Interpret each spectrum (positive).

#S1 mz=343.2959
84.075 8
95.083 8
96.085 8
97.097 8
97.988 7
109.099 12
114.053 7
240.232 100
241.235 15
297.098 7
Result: Composition C19H39N2O3+; not identified further. Likely class: Carboxylic acids and derivatives. (p = 1.00). Elutes at 327 s.
Peaks:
- 240.232 C15H30NO+

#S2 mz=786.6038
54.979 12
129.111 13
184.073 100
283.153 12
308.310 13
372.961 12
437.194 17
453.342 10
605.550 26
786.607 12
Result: PC 36:2, C44H84NO8P, [M+H]+; phosphatidylcholine by its class-specific fragments. Elutes at 378 s.
Peaks:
- 184.073 C5H15NO4P+
- 283.153 C15H23O5+
- 605.550 C39H73O4+
- 786.607 C44H85NO8P+ (precursor)

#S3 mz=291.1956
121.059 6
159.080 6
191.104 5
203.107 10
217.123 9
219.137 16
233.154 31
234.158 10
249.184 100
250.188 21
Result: Composition C18H27O3+; not identified further. (p = 1.00). Elutes at 399 s.
Peaks:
- 159.080 C11H11O+
- 191.104 C12H15O2+
- 203.107 C13H15O2+
- 217.123 C14H17O2+
- 219.137 C14H19O2+
- 233.154 C15H21O2+
- 249.184 C16H25O2+
Possible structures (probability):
- COC(=O)CC(O)c1cc(C(C)(C)C)c(O)c(C(C)(C)C)c1 as [M+H-H2O]+: 8%
- 1-(3,5-ditert-butyl-4-hydroxyphenyl)butane-1,3-dione, CC(=O)CC(=O)c1cc(C(C)(C)C)c(O)c(C(C)(C)C)c1 as [M+H]+: 5%
- something else: 87%

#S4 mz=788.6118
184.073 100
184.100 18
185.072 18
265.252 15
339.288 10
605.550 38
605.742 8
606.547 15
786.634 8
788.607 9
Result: Fragments are those of a phosphatidylcholine. Mass fits PC 36:1, C44H86NO8P, as [M+H]+. Elutes at 404 s.
Peaks:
- 184.073 C5H15NO4P+
- 265.252 C18H33O+
- 339.288 C21H39O3+
- 605.550 C39H73O4+
- 606.547 C38H72NO4+
- 788.607 C44H87NO8P+ (precursor)

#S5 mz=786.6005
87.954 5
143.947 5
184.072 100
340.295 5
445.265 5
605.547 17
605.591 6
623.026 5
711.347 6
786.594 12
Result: Lipid: PC 36:2 (C44H84NO8P, [M+H]+). Elutes at 409 s.
Peaks:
- 184.072 C5H15NO4P+
- 605.547 C39H73O4+
- 786.594 C44H85NO8P+ (precursor)

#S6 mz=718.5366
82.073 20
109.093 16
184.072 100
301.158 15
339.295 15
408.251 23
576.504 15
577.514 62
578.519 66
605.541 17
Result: Composition C39H77NO8P+; not identified further. Likely class: Glycerophospholipids. (p = 0.98). Elutes at 454 s.
Peaks:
- 184.072 C5H15NO4P+
- 301.158 C22H21O+
- 408.251 C19H39NO6P+
- 577.514 C37H69O4+

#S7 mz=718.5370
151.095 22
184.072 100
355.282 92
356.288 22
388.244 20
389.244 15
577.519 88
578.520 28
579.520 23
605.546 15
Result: Composition C39H77NO8P+; not identified further. Likely class: Glycerophospholipids. (p = 0.98). Elutes at 483 s.
Peaks:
- 151.095 C6H15O4+
- 184.072 C5H15NO4P+
- 355.282 C21H39O4+
- 577.519 C37H69O4+

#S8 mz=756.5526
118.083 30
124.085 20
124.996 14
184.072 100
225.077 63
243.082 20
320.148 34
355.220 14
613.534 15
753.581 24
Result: Level 3: PC 34:3 | C42H78NO8P | [M+H]+. Only the total of carbons and double bonds is known. Elutes at 683 s.
Peaks:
- 184.072 C5H15NO4P+
- 243.082 C18H11O+

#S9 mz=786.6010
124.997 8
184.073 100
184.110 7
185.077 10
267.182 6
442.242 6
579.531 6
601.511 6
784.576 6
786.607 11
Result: Composition C44H85NO8P+; not identified further. Likely class: Glycerophospholipids. (p = 0.97). Elutes at 695 s.
Peaks:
- 184.073 C5H15NO4P+
- 184.110 C6H19NO3P+
- 579.531 C37H71O4+
- 786.607 C44H85NO8P+ (precursor)

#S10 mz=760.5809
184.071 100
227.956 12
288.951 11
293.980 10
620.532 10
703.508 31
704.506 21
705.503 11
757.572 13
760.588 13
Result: phosphatidylcholine; PC 34:1; C42H82NO8P; [M+H]+. Sum composition; the individual chains are not resolved. Elutes at 769 s.
Peaks:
- 620.532 C35H75NO5P+
- 760.588 C42H83NO8P+ (precursor)

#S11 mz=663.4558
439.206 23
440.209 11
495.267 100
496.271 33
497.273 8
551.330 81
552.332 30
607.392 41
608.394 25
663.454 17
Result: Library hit: Tris(2,4-di-tert-butylphenyl)phosphate; C42H63O4P; [M+H]+; P(=O)(Oc1ccc(C(C)(C)C)cc1C(C)(C)C)(Oc1ccc(C(C)(C)C)cc1C(C)(C)C)Oc1ccc(C(C)(C)C)cc1C(C)(C)C. Elutes at 779 s.
Peaks:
- 495.267 C30H40O4P+
- 551.330 C34H48O4P+
- 607.392 C38H56O4P+
- 663.454 C42H64O4P+ (precursor)

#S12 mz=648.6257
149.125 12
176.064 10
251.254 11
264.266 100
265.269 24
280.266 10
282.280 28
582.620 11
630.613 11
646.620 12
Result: Level 3: Cer 18:1;O2/24:1 | C42H81NO3 | [M+H]+. Elutes at 786 s.
Peaks:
- 264.266 C18H34N+
- 282.280 C18H36NO+
- 582.620 C38H80NO2+
- 630.613 C42H80NO2+

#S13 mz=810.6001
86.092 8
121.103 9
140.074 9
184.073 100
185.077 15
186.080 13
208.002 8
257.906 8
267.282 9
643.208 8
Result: Fragments are those of a phosphatidylcholine. Mass fits PC 38:4, C46H84NO8P, as [M+H]+. Elutes at 804 s.
Peaks:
- 184.073 C5H15NO4P+

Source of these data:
Acquired on: maXis
Run type: blank
Study: 3D WinCF Tubes
Keywords: cystic fibrosis
